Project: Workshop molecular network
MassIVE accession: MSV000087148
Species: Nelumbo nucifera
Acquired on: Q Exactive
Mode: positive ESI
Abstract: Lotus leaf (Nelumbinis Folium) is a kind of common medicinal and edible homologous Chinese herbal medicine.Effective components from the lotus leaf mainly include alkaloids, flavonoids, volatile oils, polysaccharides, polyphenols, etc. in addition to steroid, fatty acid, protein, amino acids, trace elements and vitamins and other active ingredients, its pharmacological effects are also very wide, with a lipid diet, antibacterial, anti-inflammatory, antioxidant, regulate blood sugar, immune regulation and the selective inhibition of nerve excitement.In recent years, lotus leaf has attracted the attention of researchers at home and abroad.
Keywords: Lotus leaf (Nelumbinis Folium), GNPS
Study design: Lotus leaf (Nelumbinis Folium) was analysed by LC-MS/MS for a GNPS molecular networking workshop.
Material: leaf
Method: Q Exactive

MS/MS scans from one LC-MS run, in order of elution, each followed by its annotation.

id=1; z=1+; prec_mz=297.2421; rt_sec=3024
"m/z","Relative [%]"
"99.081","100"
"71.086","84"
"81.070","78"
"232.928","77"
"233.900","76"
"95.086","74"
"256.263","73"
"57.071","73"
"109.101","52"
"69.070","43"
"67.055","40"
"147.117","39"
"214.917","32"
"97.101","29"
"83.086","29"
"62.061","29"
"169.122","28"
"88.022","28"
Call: Composition C18H33O3+; not identified further.
Peak formulas, by exact mass: 57.071: C4H9+; 67.055: C5H7+; 69.070: C5H9+; 71.086: C5H11+; 81.070: C6H9+; 83.086: C6H11+; 95.086: C7H11+; 97.101: C7H13+; 99.081: C6H11O+; 109.101: C8H13+; 147.117: C11H15+; 169.122: C10H17O2+

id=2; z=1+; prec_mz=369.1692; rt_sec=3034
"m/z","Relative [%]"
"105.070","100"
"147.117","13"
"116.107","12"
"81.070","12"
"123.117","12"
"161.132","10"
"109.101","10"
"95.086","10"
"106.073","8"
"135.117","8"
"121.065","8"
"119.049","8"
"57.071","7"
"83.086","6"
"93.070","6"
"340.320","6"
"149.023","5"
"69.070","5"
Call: Composition C22H25O5+; not identified further.
Candidates for C22H24O5 [M+H]+, with the chance of each: 0.07 Cc1ccc(C2OCC3OC4COC(c5ccc(C)cc5)OC4C3O2)cc1 (in silico); 0.06 Cc1ccc(COC2COC3C(OC(=O)c4ccc(C)cc4)COC23)cc1; 0.03 Cc1ccc(C2OCC3OCC4OC(c5ccc(C)cc5)OC4C3O2)cc1 (in silico); 0.84 none of these
Peak formulas, by exact mass: 57.071: C4H9+; 69.070: C5H9+; 81.070: C6H9+; 83.086: C6H11+; 93.070: C7H9+; 95.086: C7H11+; 105.070: C8H9+; 109.101: C8H13+; 119.049: C8H7O+; 121.065: C8H9O+; 123.117: C9H15+; 135.117: C10H15+; 147.117: C11H15+; 149.023: C8H5O3+; 161.132: C12H17+

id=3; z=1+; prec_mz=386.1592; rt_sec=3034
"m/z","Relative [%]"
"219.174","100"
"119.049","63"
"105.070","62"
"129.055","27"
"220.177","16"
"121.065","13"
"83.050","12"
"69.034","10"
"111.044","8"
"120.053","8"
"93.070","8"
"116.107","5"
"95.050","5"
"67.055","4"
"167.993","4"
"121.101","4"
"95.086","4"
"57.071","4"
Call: Composition C22H28NOS2+; not identified further. Likely class: Benzothiazoles.
Peak formulas, by exact mass: 67.055: C5H7+; 69.034: C4H5O+; 83.050: C5H7O+; 93.070: C7H9+; 95.050: C6H7O+; 105.070: C8H9+; 116.107: C6H14NO+; 119.049: C8H7O+; 121.065: C8H9O+; 167.993: C7H6NS2+; 219.174: C15H23O+

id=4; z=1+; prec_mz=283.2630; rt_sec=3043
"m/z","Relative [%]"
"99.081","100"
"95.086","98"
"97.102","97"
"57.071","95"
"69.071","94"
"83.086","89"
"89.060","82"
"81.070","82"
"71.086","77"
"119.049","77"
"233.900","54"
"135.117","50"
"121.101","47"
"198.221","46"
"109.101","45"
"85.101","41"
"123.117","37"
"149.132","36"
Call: Composition C18H35O2+; not identified further.
Peak formulas, by exact mass: 57.071: C4H9+; 69.071: C5H9+; 71.086: C5H11+; 81.070: C6H9+; 83.086: C6H11+; 85.101: C6H13+; 95.086: C7H11+; 97.102: C7H13+; 99.081: C6H11O+; 109.101: C8H13+; 121.101: C9H13+; 123.117: C9H15+; 135.117: C10H15+; 149.132: C11H17+

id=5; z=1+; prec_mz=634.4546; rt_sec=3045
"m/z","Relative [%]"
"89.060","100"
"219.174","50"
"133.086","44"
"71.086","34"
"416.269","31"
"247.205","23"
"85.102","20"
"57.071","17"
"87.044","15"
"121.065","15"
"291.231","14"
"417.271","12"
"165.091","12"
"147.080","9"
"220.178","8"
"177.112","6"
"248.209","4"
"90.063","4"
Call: C33H60O10, [M+NH4]+: Nonoxynol-9 or an isomer (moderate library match). CCCCCCCCCc1ccc(OCCOCCOCCOCCOCCOCCOCCOCCOCCO)cc1. Compound class: Benzenoids > Phenol ethers.
Peak formulas, by exact mass: 57.071: C4H9+; 71.086: C5H11+; 85.102: C6H13+; 87.044: C4H7O2+; 89.060: C4H9O2+; 121.065: C8H9O+; 133.086: C6H13O3+; 147.080: C10H11O+; 165.091: C10H13O2+; 177.112: C8H17O4+; 247.205: C17H27O+

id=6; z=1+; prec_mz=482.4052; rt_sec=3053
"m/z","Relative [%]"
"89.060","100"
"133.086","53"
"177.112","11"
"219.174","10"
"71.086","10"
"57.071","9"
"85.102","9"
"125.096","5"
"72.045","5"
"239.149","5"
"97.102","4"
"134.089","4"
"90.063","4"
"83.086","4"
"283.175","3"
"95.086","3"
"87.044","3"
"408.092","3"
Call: Likely formula C25H52O7 ([M+NH4]+, ion C25H56NO7+). Likely class: Organooxygen compounds.
Candidates for C25H52O7 [M+NH4]+, with the chance of each: 0.30 CCCCCCCCCCCCCOCCOCCOCCOCCOCCOCCO; 0.11 CC(C)CCCCCCCCCCOCCOCCOCCOCCOCCOCCO; 0.59 none of these
Peak formulas, by exact mass: 57.071: C4H9+; 71.086: C5H11+; 85.102: C6H13+; 97.102: C7H13+; 125.096: C8H13O+; 219.174: C15H23O+; 239.149: C10H23O6+

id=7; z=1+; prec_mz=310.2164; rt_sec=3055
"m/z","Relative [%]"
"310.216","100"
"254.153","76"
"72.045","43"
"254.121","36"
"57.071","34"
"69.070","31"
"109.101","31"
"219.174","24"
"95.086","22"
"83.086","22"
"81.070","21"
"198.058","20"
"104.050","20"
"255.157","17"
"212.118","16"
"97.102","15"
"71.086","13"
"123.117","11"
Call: Composition C21H28NO+; not identified further.
Peak formulas, by exact mass: 57.071: C4H9+; 69.070: C5H9+; 71.086: C5H11+; 72.045: C3H6NO+; 81.070: C6H9+; 83.086: C6H11+; 95.086: C7H11+; 97.102: C7H13+; 104.050: C7H6N+; 109.101: C8H13+; 123.117: C9H15+; 219.174: C15H23O+ (loss of C6H5N); 254.153: C17H20NO+ (loss of C4H8); 310.216: C21H28NO+ (precursor)

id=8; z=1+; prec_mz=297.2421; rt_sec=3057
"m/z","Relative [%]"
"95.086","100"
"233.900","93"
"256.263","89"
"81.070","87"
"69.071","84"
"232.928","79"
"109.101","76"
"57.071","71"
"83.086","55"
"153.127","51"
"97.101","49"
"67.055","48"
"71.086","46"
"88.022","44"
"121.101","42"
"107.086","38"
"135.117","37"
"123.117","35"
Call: Composition C18H33O3+; not identified further.
Peak formulas, by exact mass: 57.071: C4H9+; 67.055: C5H7+; 69.071: C5H9+; 71.086: C5H11+; 81.070: C6H9+; 83.086: C6H11+; 95.086: C7H11+; 97.101: C7H13+; 107.086: C8H11+; 109.101: C8H13+; 121.101: C9H13+; 123.117: C9H15+; 135.117: C10H15+; 153.127: C10H17O+

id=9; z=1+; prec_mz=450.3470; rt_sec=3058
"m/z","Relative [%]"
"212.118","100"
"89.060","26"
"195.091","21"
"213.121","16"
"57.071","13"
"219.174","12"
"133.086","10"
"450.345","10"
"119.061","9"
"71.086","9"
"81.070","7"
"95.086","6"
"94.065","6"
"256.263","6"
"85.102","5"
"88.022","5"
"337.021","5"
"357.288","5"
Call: Likely formula C29H43N3O ([M+H]+, ion C29H44N3O+).
Candidates for C29H43N3O [M+H]+, with the chance of each: 0.22 CCCCCCCCCCCCCCCC(=O)NC(=Nc1ccccc1)Nc1ccccc1 (in silico); 0.78 none of these
Peak formulas, by exact mass: 57.071: C4H9+; 71.086: C5H11+; 81.070: C6H9+; 85.102: C6H13+; 94.065: C6H8N+; 95.086: C7H11+; 119.061: C7H7N2+; 195.091: C13H11N2+; 212.118: C13H14N3+; 219.174: C15H23O+; 450.345: C29H44N3O+ (precursor)

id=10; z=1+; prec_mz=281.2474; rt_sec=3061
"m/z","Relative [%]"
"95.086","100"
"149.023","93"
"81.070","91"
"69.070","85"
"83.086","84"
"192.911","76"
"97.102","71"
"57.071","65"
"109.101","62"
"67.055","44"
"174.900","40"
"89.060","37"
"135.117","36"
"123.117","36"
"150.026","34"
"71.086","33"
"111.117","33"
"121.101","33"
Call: Composition C18H33O2+; not identified further.
Peak formulas, by exact mass: 57.071: C4H9+; 67.055: C5H7+; 69.070: C5H9+; 71.086: C5H11+; 81.070: C6H9+; 83.086: C6H11+; 95.086: C7H11+; 97.102: C7H13+; 109.101: C8H13+; 111.117: C8H15+; 121.101: C9H13+; 123.117: C9H15+; 135.117: C10H15+

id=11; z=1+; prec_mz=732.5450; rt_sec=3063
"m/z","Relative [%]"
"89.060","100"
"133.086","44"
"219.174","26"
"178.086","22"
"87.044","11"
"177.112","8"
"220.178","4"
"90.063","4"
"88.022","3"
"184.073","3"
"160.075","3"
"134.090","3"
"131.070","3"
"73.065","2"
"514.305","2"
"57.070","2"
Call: Composition C36H78NO13+; not identified further. Likely class: Organooxygen compounds.
Peak formulas, by exact mass: 87.044: C4H7O2+; 89.060: C4H9O2+; 133.086: C6H13O3+; 177.112: C8H17O4+; 178.086: C10H12NO2+; 219.174: C15H23O+

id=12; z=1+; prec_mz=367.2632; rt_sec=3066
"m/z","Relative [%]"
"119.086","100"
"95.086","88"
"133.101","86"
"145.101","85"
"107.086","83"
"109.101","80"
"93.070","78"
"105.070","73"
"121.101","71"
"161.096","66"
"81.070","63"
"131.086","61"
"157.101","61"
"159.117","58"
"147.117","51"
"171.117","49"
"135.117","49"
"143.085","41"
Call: Composition C25H35O2+; not identified further. Likely class: Prenol lipids.
Candidates, with the chance of each: 0.19 CC(C=O)=CC=CC=C(C)C=CC=C(C)C=CC1C(C)=CC(O)CC1(C)C as [M+H]+; 0.08 CC(C=O)=CC=CC=C(C)C=CC=C(C)C=CC1(O)C(C)(C)CCCC1(C)O as [M+H-H2O]+; 0.73 none of these
Peak formulas, by exact mass: 81.070: C6H9+; 93.070: C7H9+; 95.086: C7H11+; 105.070: C8H9+; 107.086: C8H11+; 109.101: C8H13+; 119.086: C9H11+; 121.101: C9H13+; 131.086: C10H11+; 133.101: C10H13+; 135.117: C10H15+; 143.085: C11H11+; 145.101: C11H13+; 147.117: C11H15+; 157.101: C12H13+; 159.117: C12H15+; 161.096: C11H13O+; 171.117: C13H15+

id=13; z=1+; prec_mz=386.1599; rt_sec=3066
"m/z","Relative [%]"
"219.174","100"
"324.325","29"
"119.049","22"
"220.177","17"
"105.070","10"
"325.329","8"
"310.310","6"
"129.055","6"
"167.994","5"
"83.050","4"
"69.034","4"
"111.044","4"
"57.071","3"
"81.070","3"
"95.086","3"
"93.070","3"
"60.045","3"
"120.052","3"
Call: Composition C22H28NOS2+; not identified further. Likely class: Benzothiazoles.
Peak formulas, by exact mass: 83.050: C5H7O+; 105.070: C8H9+; 119.049: C8H7O+; 167.994: C7H6NS2+; 219.174: C15H23O+

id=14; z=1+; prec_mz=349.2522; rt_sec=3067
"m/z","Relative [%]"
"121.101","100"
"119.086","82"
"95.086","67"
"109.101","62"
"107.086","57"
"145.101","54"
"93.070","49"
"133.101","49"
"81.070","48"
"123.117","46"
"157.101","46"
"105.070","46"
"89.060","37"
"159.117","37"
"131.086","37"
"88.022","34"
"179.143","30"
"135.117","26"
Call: Composition C25H33O+; not identified further.
Candidates, with the chance of each: 0.09 CC(C=O)=CC=CC=C(C)C=CC=C(C)C=CC1C(C)=CC(O)CC1(C)C as [M+H-H2O]+; 0.04 CC(C=O)=CC=CC=C(C)C=CC=C(C)C=CC1C(C)=CC=CC1(C)C as [M+H]+ (in silico); 0.03 CC(C)=CC=CC(C)=CC=CC(C)=CC=CC=C(C)C=CC=C(C)C=O as [M+H]+ (in silico); 0.84 none of these
Peak formulas, by exact mass: 81.070: C6H9+; 93.070: C7H9+; 95.086: C7H11+; 105.070: C8H9+; 107.086: C8H11+; 109.101: C8H13+; 119.086: C9H11+; 121.101: C9H13+; 123.117: C9H15+; 131.086: C10H11+; 133.101: C10H13+; 135.117: C10H15+; 145.101: C11H13+; 157.101: C12H13+; 159.117: C12H15+; 179.143: C12H19O+

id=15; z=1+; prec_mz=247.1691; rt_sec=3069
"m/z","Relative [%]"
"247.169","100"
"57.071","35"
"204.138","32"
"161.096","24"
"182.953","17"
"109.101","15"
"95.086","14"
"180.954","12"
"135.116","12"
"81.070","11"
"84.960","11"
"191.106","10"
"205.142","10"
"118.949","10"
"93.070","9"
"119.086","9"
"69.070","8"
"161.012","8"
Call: Composition C16H23O2+; not identified further.
Peak formulas, by exact mass: 57.071: C4H9+; 69.070: C5H9+; 81.070: C6H9+; 93.070: C7H9+; 95.086: C7H11+; 109.101: C8H13+; 119.086: C9H11+; 135.116: C10H15+; 161.096: C11H13O+ (loss of C5H10O); 191.106: C12H15O2+ (loss of C4H8); 247.169: C16H23O2+ (precursor)

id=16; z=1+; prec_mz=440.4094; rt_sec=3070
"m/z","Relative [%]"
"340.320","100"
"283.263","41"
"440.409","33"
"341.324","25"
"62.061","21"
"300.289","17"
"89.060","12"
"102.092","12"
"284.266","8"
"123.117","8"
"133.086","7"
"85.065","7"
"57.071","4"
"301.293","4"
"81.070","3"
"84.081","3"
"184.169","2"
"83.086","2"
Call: Likely formula C27H53NO3 ([M+H]+, ion C27H54NO3+). Likely class: Fatty Acyls.
Candidates for C27H53NO3 [M+H]+, with the chance of each: 0.20 CCCCCCCCCCCCCCCC(=O)OCCN1C(C)(C)CC(O)CC1(C)C (in silico); 0.80 none of these
Peak formulas, by exact mass: 57.071: C4H9+; 62.061: C2H8NO+; 85.065: C5H9O+; 102.092: C5H12NO+; 123.117: C9H15+; 283.263: C18H35O2+; 300.289: C18H38NO2+; 340.320: C21H42NO2+; 440.409: C27H54NO3+ (precursor)

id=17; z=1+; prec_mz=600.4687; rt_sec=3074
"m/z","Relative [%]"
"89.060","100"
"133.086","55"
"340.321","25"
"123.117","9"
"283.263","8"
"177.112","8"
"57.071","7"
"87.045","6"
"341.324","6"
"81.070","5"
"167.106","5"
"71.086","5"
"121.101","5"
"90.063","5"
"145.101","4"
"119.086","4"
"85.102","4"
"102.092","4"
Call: C30H62O10, [M+NH4]+: Polidocanol or an isomer (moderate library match). CCCCCCCCCCCCOCCOCCOCCOCCOCCOCCOCCOCCOCCO Chain, branch and double-bond positions are not determined. Compound class: Organooxygen compounds.
Peak formulas, by exact mass: 57.071: C4H9+; 71.086: C5H11+; 85.102: C6H13+; 89.060: C4H9O2+; 133.086: C6H13O3+; 177.112: C8H17O4+

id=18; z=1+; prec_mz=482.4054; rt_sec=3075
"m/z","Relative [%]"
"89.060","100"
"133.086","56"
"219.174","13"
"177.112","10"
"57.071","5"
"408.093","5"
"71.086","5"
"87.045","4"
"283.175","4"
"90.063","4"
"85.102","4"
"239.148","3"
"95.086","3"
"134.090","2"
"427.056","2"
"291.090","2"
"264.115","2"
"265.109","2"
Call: Likely formula C25H52O7 ([M+NH4]+, ion C25H56NO7+). Likely class: Organooxygen compounds.
Candidates for C25H52O7 [M+NH4]+, with the chance of each: 0.21 CCCCCCCCCCCCCOCCOCCOCCOCCOCCOCCO; 0.12 CCCCCCCCCCCC(C)OCCOCCOCCOCCOCCOCCO (in silico); 0.03 CC(C)CCCCCCCCCCOCCOCCOCCOCCOCCOCCO; 0.64 none of these
Peak formulas, by exact mass: 57.071: C4H9+; 71.086: C5H11+; 87.045: C4H7O2+; 219.174: C15H23O+; 283.175: C12H27O7+

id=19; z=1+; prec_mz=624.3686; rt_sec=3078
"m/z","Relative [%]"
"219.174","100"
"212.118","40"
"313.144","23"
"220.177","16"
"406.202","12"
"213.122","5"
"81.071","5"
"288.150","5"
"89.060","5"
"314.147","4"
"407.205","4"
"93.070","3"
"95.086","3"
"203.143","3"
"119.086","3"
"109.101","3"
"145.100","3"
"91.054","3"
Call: Not annotated.

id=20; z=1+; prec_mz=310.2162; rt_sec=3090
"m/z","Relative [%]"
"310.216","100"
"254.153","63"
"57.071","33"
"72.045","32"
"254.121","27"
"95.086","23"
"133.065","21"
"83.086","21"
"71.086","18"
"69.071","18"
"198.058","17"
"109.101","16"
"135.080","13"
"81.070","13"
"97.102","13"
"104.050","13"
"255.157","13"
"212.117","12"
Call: Composition C21H28NO+; not identified further.
Peak formulas, by exact mass: 57.071: C4H9+; 69.071: C5H9+; 71.086: C5H11+; 72.045: C3H6NO+; 81.070: C6H9+; 83.086: C6H11+; 95.086: C7H11+; 97.102: C7H13+; 104.050: C7H6N+; 109.101: C8H13+; 133.065: C9H9O+; 135.080: C9H11O+; 254.153: C17H20NO+ (loss of C4H8); 310.216: C21H28NO+ (precursor)

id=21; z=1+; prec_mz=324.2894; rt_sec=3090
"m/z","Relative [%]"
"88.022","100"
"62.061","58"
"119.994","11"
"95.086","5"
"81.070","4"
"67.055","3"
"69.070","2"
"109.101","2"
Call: [M+H]+ of NAE 18:2, C20H37NO2 (rule-based lipid annotation).
Peak formulas, by exact mass: 62.061: C2H8NO+; 81.070: C6H9+; 95.086: C7H11+

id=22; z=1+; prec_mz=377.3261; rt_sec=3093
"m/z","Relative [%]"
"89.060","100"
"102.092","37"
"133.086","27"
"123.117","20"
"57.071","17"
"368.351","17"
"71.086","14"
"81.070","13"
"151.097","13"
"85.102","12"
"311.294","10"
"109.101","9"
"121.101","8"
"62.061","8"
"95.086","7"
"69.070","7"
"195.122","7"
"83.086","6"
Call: Likely formula C21H44O5 ([M+H]+, ion C21H45O5+). Likely class: Organooxygen compounds.
Candidates for C21H44O5 [M+H]+, with the chance of each: 0.43 2-[2-[2-(2-tridecoxyethoxy)ethoxy]ethoxy]ethanol, CCCCCCCCCCCCCOCCOCCOCCOCCO; 0.57 none of these
Peak formulas, by exact mass: 57.071: C4H9+; 69.070: C5H9+; 71.086: C5H11+; 81.070: C6H9+; 83.086: C6H11+; 85.102: C6H13+; 95.086: C7H11+; 109.101: C8H13+; 121.101: C9H13+; 123.117: C9H15+; 151.097: C6H15O4+; 311.294: C20H39O2+ (loss of CH6O3)

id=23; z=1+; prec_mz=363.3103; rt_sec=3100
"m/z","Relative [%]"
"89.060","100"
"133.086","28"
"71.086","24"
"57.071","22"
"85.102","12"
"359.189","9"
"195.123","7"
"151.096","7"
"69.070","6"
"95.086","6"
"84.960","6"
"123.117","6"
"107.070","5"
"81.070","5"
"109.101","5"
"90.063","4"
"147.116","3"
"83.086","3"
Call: Likely formula C20H42O5 ([M+H]+, ion C20H43O5+). Likely class: Organooxygen compounds.
Candidates for C20H42O5 [M+H]+, with the chance of each: 0.30 3,6,9,12-Tetraoxatetracosan-1-ol, CCCCCCCCCCCCOCCOCCOCCOCCO; 0.04 2-[2-[2-[2-(3-methylundecoxy)ethoxy]ethoxy]ethoxy]ethanol, CCCCCCCCC(C)CCOCCOCCOCCOCCO; 0.03 2-[2-[2-[2-(5-methylundecoxy)ethoxy]ethoxy]ethoxy]ethanol, CCCCCCC(C)CCCCOCCOCCOCCOCCO; 0.63 none of these
Peak formulas, by exact mass: 57.071: C4H9+; 69.070: C5H9+; 71.086: C5H11+; 81.070: C6H9+; 85.102: C6H13+; 95.086: C7H11+; 107.070: C4H11O3+; 109.101: C8H13+; 123.117: C9H15+; 151.096: C6H15O4+; 195.123: C8H19O5+

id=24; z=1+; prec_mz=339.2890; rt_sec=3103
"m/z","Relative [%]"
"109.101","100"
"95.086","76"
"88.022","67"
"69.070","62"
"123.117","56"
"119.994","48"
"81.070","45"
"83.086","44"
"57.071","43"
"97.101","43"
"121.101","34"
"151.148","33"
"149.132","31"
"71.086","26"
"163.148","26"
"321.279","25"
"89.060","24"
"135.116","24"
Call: Composition C21H39O3+; not identified further.
Peak formulas, by exact mass: 57.071: C4H9+; 69.070: C5H9+; 71.086: C5H11+; 81.070: C6H9+; 83.086: C6H11+; 95.086: C7H11+; 97.101: C7H13+; 109.101: C8H13+; 121.101: C9H13+; 123.117: C9H15+; 135.116: C10H15+; 149.132: C11H17+; 151.148: C11H19+; 163.148: C12H19+; 321.279: C21H37O2+ (loss of H2O)

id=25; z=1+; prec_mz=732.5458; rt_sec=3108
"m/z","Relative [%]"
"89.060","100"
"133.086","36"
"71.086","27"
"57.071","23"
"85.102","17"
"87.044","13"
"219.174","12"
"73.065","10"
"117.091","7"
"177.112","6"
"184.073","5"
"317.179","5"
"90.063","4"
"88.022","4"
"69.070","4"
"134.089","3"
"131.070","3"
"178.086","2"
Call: Likely formula C36H74O13 ([M+NH4]+, ion C36H78NO13+). Likely class: Organooxygen compounds.
Candidates for C36H74O13 [M+NH4]+, with the chance of each: 0.46 CCCCCCCCCCCCOCCOCCOCCOCCOCCOCCOCCOCCOCCOCCOCCOCCO; 0.54 none of these
Peak formulas, by exact mass: 57.071: C4H9+; 71.086: C5H11+; 73.065: C4H9O+; 85.102: C6H13+; 87.044: C4H7O2+; 89.060: C4H9O2+; 117.091: C6H13O2+; 133.086: C6H13O3+; 177.112: C8H17O4+; 219.174: C15H23O+

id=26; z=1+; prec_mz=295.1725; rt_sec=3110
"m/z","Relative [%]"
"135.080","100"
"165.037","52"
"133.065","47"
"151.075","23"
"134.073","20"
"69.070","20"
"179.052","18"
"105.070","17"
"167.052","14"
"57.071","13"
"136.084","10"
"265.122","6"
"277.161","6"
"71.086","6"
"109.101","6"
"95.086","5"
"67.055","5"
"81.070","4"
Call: Formula only (level 4): ion C17H27O2S+; adduct uncertain.
Peak formulas, by exact mass: 57.071: C4H9+; 67.055: C5H7+; 69.070: C5H9+; 71.086: C5H11+; 81.070: C6H9+; 95.086: C7H11+; 105.070: C8H9+; 109.101: C8H13+; 133.065: C9H9O+; 134.073: C9H10O+•; 135.080: C9H11O+; 151.075: C9H11O2+; 165.037: C9H9OS+; 167.052: C9H11OS+; 179.052: C10H11OS+

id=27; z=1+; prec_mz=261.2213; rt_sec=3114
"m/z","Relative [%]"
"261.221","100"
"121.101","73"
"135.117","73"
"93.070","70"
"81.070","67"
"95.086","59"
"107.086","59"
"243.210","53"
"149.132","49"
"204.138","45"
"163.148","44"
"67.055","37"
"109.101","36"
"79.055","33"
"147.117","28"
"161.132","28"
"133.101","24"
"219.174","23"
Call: Composition C18H29O+; not identified further.
Peak formulas, by exact mass: 67.055: C5H7+; 79.055: C6H7+; 81.070: C6H9+; 93.070: C7H9+; 95.086: C7H11+; 107.086: C8H11+; 109.101: C8H13+; 121.101: C9H13+; 133.101: C10H13+; 135.117: C10H15+; 147.117: C11H15+; 149.132: C11H17+; 161.132: C12H17+; 163.148: C12H19+ (loss of C6H10O); 219.174: C15H23O+ (loss of C3H6); 243.210: C18H27+ (loss of H2O); 261.221: C18H29O+ (precursor)

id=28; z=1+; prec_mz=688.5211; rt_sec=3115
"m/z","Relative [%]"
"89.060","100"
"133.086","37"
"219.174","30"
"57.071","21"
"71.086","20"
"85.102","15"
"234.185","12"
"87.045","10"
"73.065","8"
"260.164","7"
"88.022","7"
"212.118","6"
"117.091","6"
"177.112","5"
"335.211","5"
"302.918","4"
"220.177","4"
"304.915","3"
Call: Likely formula C34H70O12 ([M+NH4]+, ion C34H74NO12+). Likely class: Organooxygen compounds.
Candidates for C34H70O12 [M+NH4]+, with the chance of each: 0.30 CCCCCCCCCCCCOCCOCCOCCOCCOCCOCCOCCOCCOCCOCCOCCO; 0.70 none of these
Peak formulas, by exact mass: 57.071: C4H9+; 71.086: C5H11+; 73.065: C4H9O+; 85.102: C6H13+; 87.045: C4H7O2+; 89.060: C4H9O2+; 117.091: C6H13O2+; 133.086: C6H13O3+; 177.112: C8H17O4+; 219.174: C15H23O+; 234.185: C15H24NO+

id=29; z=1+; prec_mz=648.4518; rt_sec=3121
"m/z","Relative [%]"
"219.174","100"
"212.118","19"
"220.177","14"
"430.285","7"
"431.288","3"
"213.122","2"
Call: Unassigned.
